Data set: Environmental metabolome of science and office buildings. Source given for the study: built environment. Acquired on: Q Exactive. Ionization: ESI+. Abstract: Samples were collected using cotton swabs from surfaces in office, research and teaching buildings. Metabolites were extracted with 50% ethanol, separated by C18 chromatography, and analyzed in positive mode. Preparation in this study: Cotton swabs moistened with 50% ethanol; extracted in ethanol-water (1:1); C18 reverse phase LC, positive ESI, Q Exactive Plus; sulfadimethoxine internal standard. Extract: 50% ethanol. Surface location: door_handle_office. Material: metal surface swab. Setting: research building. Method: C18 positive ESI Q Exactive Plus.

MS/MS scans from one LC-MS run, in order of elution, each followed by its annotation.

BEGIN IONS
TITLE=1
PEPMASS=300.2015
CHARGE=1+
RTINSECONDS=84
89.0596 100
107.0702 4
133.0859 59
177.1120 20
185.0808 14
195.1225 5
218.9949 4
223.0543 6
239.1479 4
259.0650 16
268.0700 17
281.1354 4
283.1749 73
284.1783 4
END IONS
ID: C12H26O7, seen as [M+NH4]+; assigned to Hexaethylene glycol, OCCOCCOCCOCCOCCOCCO.
Ranked candidates for C12H26O7 [M+NH4]+: Hexaethylene glycol, OCCOCCOCCOCCOCCOCCO (0.90) | other (0.10)
Assigned peaks: 283.1749 = C12H27O7+ | 195.1225 = C8H19O5+ (*OCCOCCOCCOCCO) | 133.0859 = C6H13O3+ (*CCOCCOCCO) | 89.0596 = C4H9O2+ (*CCOCCO)

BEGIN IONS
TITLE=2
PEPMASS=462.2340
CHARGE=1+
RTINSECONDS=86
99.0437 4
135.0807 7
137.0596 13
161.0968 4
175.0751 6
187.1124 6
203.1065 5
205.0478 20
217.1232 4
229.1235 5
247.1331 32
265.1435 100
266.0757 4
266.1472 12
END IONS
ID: C21H36NO10+; most likely C21H32O10 as [M+NH4]+. No structure assigned. Likely class: Prenol lipids.
Ranked candidates for C21H32O10 [M+NH4]+: dihydrophaseic acid 4-O-glucoside, CC(C=CC1(O)C2(C)COC1(C)CC(OC1OC(CO)C(O)C(O)C1O)C2)=CC(=O)O (0.26) | CC1C2(OC3OC(CO)C(O)C(O)C3O)CC34CC(=O)OC3(CC(O)C4C)C1(C)CO2 (0.05) | other (0.69)
Assigned peaks: 265.1435 = C15H21O4+ | 247.1331 = C15H19O3+ | 217.1232 = C14H17O2+ | 203.1065 = C13H15O2+ | 187.1124 = C13H15O+ | 175.0751 = C11H11O2+ | 137.0596 = C8H9O2+ | 135.0807 = C9H11O+

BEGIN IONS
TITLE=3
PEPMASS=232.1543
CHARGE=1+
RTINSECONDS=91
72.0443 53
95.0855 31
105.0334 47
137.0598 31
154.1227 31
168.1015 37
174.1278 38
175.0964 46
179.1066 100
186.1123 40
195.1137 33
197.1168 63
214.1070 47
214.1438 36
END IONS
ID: Best ion formula, uncertain: C11H22NO4+.
Assigned peaks: 214.1438 = C11H20NO3+ | 197.1168 = C11H17O3+ | 186.1123 = C9H16NO3+ | 179.1066 = C11H15O2+ | 175.0964 = C8H15O4+ | 168.1015 = C9H14NO2+ | 154.1227 = C9H16NO+ | 137.0598 = C8H9O2+ | 105.0334 = C7H5O+ | 95.0855 = C7H11+
